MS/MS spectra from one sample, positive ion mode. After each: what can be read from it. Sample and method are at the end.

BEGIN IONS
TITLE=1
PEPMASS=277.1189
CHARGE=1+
277.1190 7 precursor
171.0767 10 C7H11N2O3+
147.0442 6 C9H7O2+
136.0758 100 C8H10NO+
119.0492 9 C8H7O+
114.0551 24 C5H8NO2+
107.0492 38 C7H7O+
91.0543 5 C7H7+
86.0601 46 C4H8NO+
68.0495 9 C4H6N+
END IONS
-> Ion formula C14H17N2O4+; adduct and structure open. Class: Carboxylic acids and derivatives. RT = 130 s

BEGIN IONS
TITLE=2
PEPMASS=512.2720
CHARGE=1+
512.2706 19 precursor
399.1880 20 C17H27N4O7+
286.1403 24 C12H20N3O5+
229.1185 100 C10H17N2O4+
199.1443 12 C10H19N2O2+
171.0766 20 C7H11N2O3+
155.0815 22 C7H11N2O2+
127.0866 40 C6H11N2O+
86.0600 21 C4H8NO+
70.0651 35 C4H8N+
END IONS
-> Likely formula C23H37N5O8 ([M+H]+, ion C23H38N5O8+). RT = 136 s

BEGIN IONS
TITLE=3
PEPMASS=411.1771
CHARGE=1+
375.1553 19 C19H23N2O6+ loss of 2 H2O
357.1447 23 C19H21N2O5+ loss of 3 H2O
279.1344 12 C14H19N2O4+
234.1127 100 C13H16NO3+
216.1022 13 C13H14NO2+
200.1071 9 C13H14NO+
198.0914 40 C13H12NO+
171.0805 11 C12H11O+
132.0655 32 C5H10NO3+
120.0808 18 C8H10N+
END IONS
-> Likely formula C19H26N2O8 ([M+H]+, ion C19H27N2O8+). RT = 136 s

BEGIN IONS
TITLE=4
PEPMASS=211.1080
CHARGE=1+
211.1080 19 precursor
141.1021 41 C7H13N2O+ loss of C3H2O2
114.0547 23 C5H8NO2+ loss of C5H7NO
113.1071 50 C6H13N2+ loss of C4H2O3
98.0598 18 C5H8NO+
96.0805 24 C6H10N+
86.0961 16 C5H12N+
86.0598 27 C4H8NO+
85.0393 80 C3H5N2O+
70.0648 100 C4H8N+
END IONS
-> Likely formula C10H14N2O3 ([M+H]+, ion C10H15N2O3+). RT = 131 s.
Possible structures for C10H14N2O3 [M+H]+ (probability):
CC(=O)N1C(=O)C2CCCN2C(=O)C1C, p=0.06
Cyclic-Pro-hyp, O=C1C2CC(O)CN2C(=O)C2CCCN12, p=0.04
not listed, p=0.90

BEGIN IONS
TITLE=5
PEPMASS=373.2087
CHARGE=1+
199.1444 16 C10H19N2O2+
171.0767 18 C7H11N2O3+
155.0816 5 C7H11N2O2+
143.1180 5 C7H15N2O+
143.0816 12 C6H11N2O2+
132.0656 66 C5H10NO3+
127.0867 11 C6H11N2O+
86.0964 100 C5H12N+
86.0602 39 C4H8NO+
70.0652 10 C4H8N+
END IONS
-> Likely formula C16H28N4O6 ([M+H]+, ion C16H29N4O6+). RT = 134 s.
Possible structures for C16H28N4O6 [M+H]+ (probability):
CC(C)CC(NC(=O)CNC(=O)C(C)N)C(=O)N1CC(O)CC1C(=O)O (in silico), p=0.18
not listed, p=0.82

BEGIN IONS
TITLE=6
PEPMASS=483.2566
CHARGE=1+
483.2550 15 precursor
408.2243 16 C19H30N5O5+ loss of C2H5NO2
272.1608 43 C12H22N3O4+
254.1501 14 C12H20N3O3+
197.1286 22 C10H17N2O2+
194.0926 16 C9H12N3O2+
169.1337 44 C9H17N2O+
155.0815 53 C7H11N2O2+
127.0867 86 C6H11N2O+
70.0652 100 C4H8N+
END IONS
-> Likely formula C21H34N6O7 ([M+H]+, ion C21H35N6O7+). RT = 133 s.
Possible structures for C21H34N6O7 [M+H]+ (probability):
CC(C)C(NC(=O)C1CCCN1C(=O)CNC(=O)C1CCCN1C(=O)CN)C(=O)NCC(=O)O (in silico), p=0.18
not listed, p=0.82

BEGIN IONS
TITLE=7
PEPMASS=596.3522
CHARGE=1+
312.1681 100 C14H18N9+
255.1460 90 C11H19N4O3+
229.1190 17
215.1145 27 C8H15N4O3+
212.1399 19 C10H18N3O2+
175.1193 20 C6H15N4O2+
158.0927 20 C6H12N3O2+
155.0816 31 C7H11N2O2+
140.0819 18 C6H10N3O+
127.0866 59 C6H11N2O+
END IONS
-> Likely formula C26H45N9O7 ([M+H]+, ion C26H46N9O7+). RT = 127 s

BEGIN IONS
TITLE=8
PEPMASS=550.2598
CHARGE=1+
550.2597 100 precursor
493.2393 14
447.2332 17 C19H32N6NaO5+
422.2023 16
279.1345 33
272.1244 18 C11H18N3O5+
132.0651 44 C5H10NO3+
120.0804 27 C8H10N+
116.0702 21 C5H10NO2+
86.0597 15 C4H8NO+
END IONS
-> Likely formula C22H37N7O8 ([M+Na]+, ion C22H37N7NaO8+). This ion alone may not settle the call. RT = 126 s

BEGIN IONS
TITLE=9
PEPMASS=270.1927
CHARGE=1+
270.1929 28 precursor
253.1663 7 C12H21N4O2+ loss of NH3
211.1444 100 C11H19N2O2+ loss of CH5N3
183.1495 59 C10H19N2O+ loss of C2H5N3O
166.1230 7 C10H16NO+
141.1024 7 C7H13N2O+
98.0602 37 C5H8NO+
86.0965 10 C5H12N+
70.0652 10 C4H8N+
60.0557 11
END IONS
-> Ion formula C12H24N5O2+; adduct and structure open. RT = 131 s

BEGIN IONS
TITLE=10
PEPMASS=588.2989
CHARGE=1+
418.1936 100 C16H28N5O8+
400.1834 27 C16H26N5O7+
343.1616 18 C14H23N4O6+
325.1510 17 C14H21N4O5+
272.1247 49
254.1140 22 C11H16N3O4+
230.1141 12
173.0925 13 C7H13N2O3+
171.0768 37 C7H11N2O3+
86.0602 27 C4H8NO+
END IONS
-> Likely formula C24H41N7O10 ([M+H]+, ion C24H42N7O10+). RT = 134 s

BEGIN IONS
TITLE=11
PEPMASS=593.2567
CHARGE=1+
462.1985 14 C21H28N5O7+
389.1674 78 C15H25N4O8+
371.1566 19 C15H23N4O7+
258.1086 100 C10H16N3O5+
219.0979 32 C8H15N2O5+
201.0872 50 C8H13N2O4+
177.1024 15 C10H13N2O+
171.0766 47 C7H11N2O3+
132.0656 27 C5H10NO3+
86.0600 29 C4H8NO+
END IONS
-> Likely formula C26H36N6O10 ([M+H]+, ion C26H37N6O10+). RT = 134 s.
Possible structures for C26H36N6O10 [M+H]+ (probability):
NCC(=O)NC(Cc1ccccc1)C(=O)N1CC(O)CC1C(=O)NCC(=O)NC(CO)C(=O)N1CC(O)CC1C(=O)O (in silico), p=0.21
not listed, p=0.79

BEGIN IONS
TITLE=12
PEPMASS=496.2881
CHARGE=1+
368.2297 7 C17H30N5O4+
269.1612 48 C12H21N4O3+
251.1504 9 C12H19N4O2+
229.1187 8 C10H17N2O4+
212.1396 100 C10H18N3O2+
155.0815 18 C7H11N2O2+
127.0866 30 C6H11N2O+
115.0866 24 C5H11N2O+
72.0807 17 C4H10N+
70.0651 44 C4H8N+
END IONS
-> Likely formula C22H37N7O6 ([M+H]+, ion C22H38N7O6+). RT = 137 s

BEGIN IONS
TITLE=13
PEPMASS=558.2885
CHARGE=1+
430.2287 49 C18H32N5O7+
370.1713 27 C15H24N5O6+
355.1967 25
342.1763 13
327.2022 32
242.1133 100 C10H16N3O4+
188.1028 18 C7H14N3O3+
171.0763 55 C7H11N2O3+
86.0963 17 C5H12N+
86.0600 23 C4H8NO+
END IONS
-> Likely formula C23H39N7O9 ([M+H]+, ion C23H40N7O9+). RT = 128 s

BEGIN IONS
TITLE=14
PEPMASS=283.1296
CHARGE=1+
220.0977 2
147.1130 13 C6H15N2O2+
137.0235 51 C7H5O3+
130.0863 24 C6H12NO2+
84.0807 100 C5H10N+
70.0651 7 C4H8N+
END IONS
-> Likely formula C13H18N2O5 ([M+H]+, ion C13H19N2O5+). RT = 137 s.
Possible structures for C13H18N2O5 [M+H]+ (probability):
6-amino-2-[(2,3-dihydroxybenzoyl)amino]hexanoic acid, NCCCCC(NC(=O)c1cccc(O)c1O)C(=O)O, p=0.10
2-amino-6-[(2,3-dihydroxybenzoyl)amino]hexanoic acid, NC(CCCCNC(=O)c1cccc(O)c1O)C(=O)O, p=0.10
not listed, p=0.80

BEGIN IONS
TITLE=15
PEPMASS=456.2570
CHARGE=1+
456.2564 62 precursor
271.1769 14 C12H23N4O3+
175.1192 66 C6H15N4O2+
158.0926 67 C6H12N3O2+
156.1133 14 C7H14N3O+
116.0707 27 C5H10NO2+
115.0866 29 C5H11N2O+
112.0870 14 C5H10N3+
86.0964 100 C5H12N+
70.0651 51 C4H8N+
END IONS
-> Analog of Pyroglutamylisoleucylarginine (CCC(C)C(NC(=O)C1CCC(=O)N1)C(=O)NC(CCCN=C(N)N)C(=O)O); mass difference +57.0215, +C2H3NO. That gives C19H33N7O6 ([M+H]+). The formula is firmer than the structure. RT = 135 s

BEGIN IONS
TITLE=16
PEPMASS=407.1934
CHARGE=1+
279.1355 37
260.1252 18 C10H18N3O5+
233.1296 7
171.0769 8 C7H11N2O3+
155.0817 5 C7H11N2O2+
143.0817 5 C6H11N2O2+
127.0867 12 C6H11N2O+
120.0809 10 C8H10N+
86.0600 23 C4H8NO+
70.0651 100 C4H8N+
END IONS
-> Likely formula C19H26N4O6 ([M+H]+, ion C19H27N4O6+). RT = 128 s

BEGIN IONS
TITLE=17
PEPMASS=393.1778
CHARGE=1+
189.0871 100 C7H13N2O4+
177.1025 14 C10H13N2O+
120.0808 19 C8H10N+
86.0600 48 C4H8NO+
68.0494 4
END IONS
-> Likely formula C18H24N4O6 ([M+H]+, ion C18H25N4O6+). Class: Carboxylic acids and derivatives. RT = 133 s.
Possible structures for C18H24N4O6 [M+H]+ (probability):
NC(Cc1ccccc1)C(=O)NCC(=O)N1CC(O)CC1C(=O)NCC(=O)O (in silico), p=0.19
NCC(=O)NC(Cc1ccccc1)C(=O)N1CC(O)CC1C(=O)NCC(=O)O (in silico), p=0.03
not listed, p=0.78

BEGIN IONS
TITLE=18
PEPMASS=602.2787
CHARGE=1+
432.1725 100 C16H26N5O9+
412.2196 9
384.2246 7 C17H30N5O5+
357.1405 23
262.1035 14 C9H16N3O6+
242.1138 54 C10H16N3O4+
191.0663 25 C6H11N2O5+
171.0765 53 C7H11N2O3+
143.0815 16 C6H11N2O2+
86.0600 23 C4H8NO+
END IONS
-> Likely formula C24H39N7O11 ([M+H]+, ion C24H40N7O11+). RT = 131 s

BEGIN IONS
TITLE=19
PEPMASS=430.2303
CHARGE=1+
325.1877 4 C15H25N4O4+
268.1663 8 C13H22N3O3+
250.1554 5 C13H20N3O2+
240.1712 8 C12H22N3O2+
189.0872 4
183.1496 10 C10H19N2O+
155.0816 55 C7H11N2O2+
127.0867 100 C6H11N2O+
86.0965 37 C5H12N+
70.0652 57 C4H8N+
END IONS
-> Likely formula C18H31N5O7 ([M+H]+, ion C18H32N5O7+). Class: Polypeptides. RT = 130 s.
Possible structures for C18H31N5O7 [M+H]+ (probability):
CC(C)CC(NC(=O)C1CCCN1C(=O)CN)C(=O)NCC(=O)NC(CO)C(=O)O, p=0.20
CCC(C)C(NC(=O)C1CCCN1C(=O)CN)C(=O)NCC(=O)NC(CO)C(=O)O, p=0.06
not listed, p=0.74

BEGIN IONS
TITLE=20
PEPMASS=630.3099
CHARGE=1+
472.2400 27 C20H34N5O8+
442.2299 44
424.2197 41 C19H30N5O6+
284.1610 42
256.1657 16 C12H22N3O3+
189.0870 100 C7H13N2O4+
188.1030 36 C7H14N3O3+
171.0765 73 C7H11N2O3+
86.0963 16 C5H12N+
86.0600 32 C4H8NO+
END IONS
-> Likely formula C26H43N7O11 ([M+H]+, ion C26H44N7O11+). RT = 138 s

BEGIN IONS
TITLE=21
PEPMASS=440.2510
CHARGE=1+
270.1637 15
244.1290 49 C10H18N3O4+
213.1424 16
212.1393 19 C10H18N3O2+
197.1283 13 C10H17N2O2+
187.1076 47 C8H15N2O3+
169.1335 55 C9H17N2O+
155.0814 29 C7H11N2O2+
127.0865 51 C6H11N2O+
70.0651 100 C4H8N+
END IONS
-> Likely formula C20H33N5O6 ([M+H]+, ion C20H34N5O6+). Class: Polypeptides. RT = 128 s.
Possible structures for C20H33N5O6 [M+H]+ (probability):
CC(NC(=O)C1CCCN1C(=O)CNC(=O)C(NC(=O)C1CCCN1)C(C)C)C(=O)O (in silico), p=0.14
not listed, p=0.86

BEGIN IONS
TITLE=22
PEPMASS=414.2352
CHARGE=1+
311.2085 6 C15H27N4O3+
301.1513 23 C12H21N4O5+
244.1295 68 C10H18N3O4+
226.1191 14 C10H16N3O3+
169.0974 25 C8H13N2O2+
155.0816 20 C7H11N2O2+
141.1023 22 C7H13N2O+
127.0867 30 C6H11N2O+
86.0964 10 C5H12N+
70.0651 100 C4H8N+
END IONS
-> Likely formula C18H31N5O6 ([M+H]+, ion C18H32N5O6+). RT = 135 s.
Possible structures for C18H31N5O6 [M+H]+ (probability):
CCC(C)C(N)C(=O)NCC(=O)N1CCCC1C(=O)NC(C)C(=O)NCC(=O)O (in silico), p=0.22
not listed, p=0.78

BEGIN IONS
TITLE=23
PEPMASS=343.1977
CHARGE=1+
268.1663 2
240.1712 3
189.1236 2
183.1496 6 C10H19N2O+
155.0816 41 C7H11N2O2+
127.0867 100 C6H11N2O+
86.0965 24 C5H12N+
70.0651 89 C4H8N+
END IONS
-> Likely formula C15H26N4O5 ([M+H]+, ion C15H27N4O5+). Class: Polypeptides. RT = 136 s

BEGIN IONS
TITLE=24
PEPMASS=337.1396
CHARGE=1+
320.1126 4 C16H18NO6+ loss of NH3
230.0813 18 C13H12NO3+
205.0972 6 C11H13N2O2+
188.0705 100 C11H10NO2+
146.0599 31 C9H8NO+
144.0806 8 C10H10N+
132.0806 3
130.0650 3
118.0650 3
73.0283 3
END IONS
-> Likely formula C16H20N2O6 ([M+H]+, ion C16H21N2O6+). RT = 129 s.
Possible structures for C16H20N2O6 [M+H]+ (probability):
NC(Cc1cn(C2OC(CO)C(O)C2O)c2ccccc12)C(=O)O (in silico), p=0.13
NC(Cc1cn(C2OCC(O)C(O)C2O)c2ccccc12)C(=O)O, p=0.04
NC(Cc1c(C2OCC(O)C(O)C2O)[nH]c2ccccc12)C(=O)O, p=0.04
not listed, p=0.79

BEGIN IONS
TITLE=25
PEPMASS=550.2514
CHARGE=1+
550.2522 24 precursor
419.1933 49 C20H27N4O6+
272.1246 100 C11H18N3O5+
261.1237 33 C14H17N2O3+
233.1289 29 C13H17N2O2+
215.1030 38 C9H15N2O4+
171.0766 56 C7H11N2O3+
132.0655 56 C5H10NO3+
120.0807 49 C8H10N+
86.0599 58 C4H8NO+
END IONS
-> Likely formula C25H35N5O9 ([M+H]+, ion C25H36N5O9+). RT = 136 s

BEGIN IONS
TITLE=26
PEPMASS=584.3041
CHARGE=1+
414.1992 11 C17H28N5O7+
286.1404 50
229.1185 100 C10H17N2O4+
189.0871 10 C7H13N2O4+
155.0815 17 C7H11N2O2+
143.1179 24 C7H15N2O+
132.0654 9 C5H10NO3+
127.0865 27 C6H11N2O+
101.0709 15 C4H9N2O+
84.0443 13 C4H6NO+
END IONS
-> Likely formula C25H41N7O9 ([M+H]+, ion C25H42N7O9+). RT = 134 s

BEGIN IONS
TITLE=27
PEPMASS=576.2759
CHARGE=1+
576.2751 100 precursor
519.2531 20 C22H36N6NaO7+ loss of C2H3NO
473.2477 23 C21H34N6NaO5+
448.2164 14
323.1325 9 C12H20N4NaO5+
319.1328 4
318.1298 4
305.1585 5
266.1112 5 C10H17N3NaO4+
86.0963 4 C5H12N+
END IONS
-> Likely formula C24H39N7O8 ([M+Na]+, ion C24H39N7NaO8+). RT = 135 s

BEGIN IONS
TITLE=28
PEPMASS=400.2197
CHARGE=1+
285.1564 6 C12H21N4O4+
272.1610 7 C12H22N3O4+
257.1612 4 C11H21N4O3+
183.1131 7 C9H15N2O2+
173.0923 100 C7H13N2O3+
127.0867 5 C6H11N2O+
116.0707 65 C5H10NO2+
101.0710 9 C4H9N2O+
72.0808 99 C4H10N+
70.0652 16 C4H8N+
END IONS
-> Ion formula C17H30N5O6+; adduct and structure open. Possibly formed in the source. RT = 128 s

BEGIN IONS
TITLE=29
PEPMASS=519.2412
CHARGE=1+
375.1875 10 C15H27N4O7+
262.1034 67 C9H16N3O6+
258.1450 10 C11H20N3O4+
244.0930 26 C9H14N3O5+
198.0874 15 C8H12N3O3+
173.0558 28 C6H9N2O4+
147.0764 11 C5H11N2O3+
145.0608 24 C5H9N2O3+
127.0502 10 C5H7N2O2+
86.0964 100 C5H12N+
END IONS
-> Likely formula C20H34N6O10 ([M+H]+, ion C20H35N6O10+). RT = 126 s

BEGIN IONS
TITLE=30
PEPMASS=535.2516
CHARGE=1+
388.1831 37 C15H26N5O7+
361.1868 26
318.1451 26 C16H20N3O4+
313.1509 36 C13H21N4O5+
261.1236 23 C14H17N2O3+
242.1137 100 C10H16N3O4+
233.1286 30 C13H17N2O2+
171.0765 60 C7H11N2O3+
120.0807 42 C8H10N+
86.0600 47 C4H8NO+
END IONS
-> Likely formula C24H34N6O8 ([M+H]+, ion C24H35N6O8+). Class: Polypeptides. RT = 136 s.
Possible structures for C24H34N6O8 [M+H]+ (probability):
CC(NC(=O)CNC(=O)C1CC(O)CN1C(=O)C(N)Cc1ccccc1)C(=O)NC(C)C(=O)NCC(=O)O (in silico), p=0.21
not listed, p=0.79

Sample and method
Sample origin: Burkholderia
Acquired on: Orbitrap ID-X
Run details: method: Orbitrap ID-X LC-MS/MS; medium: 2S4G; extract: butanol
Dataset: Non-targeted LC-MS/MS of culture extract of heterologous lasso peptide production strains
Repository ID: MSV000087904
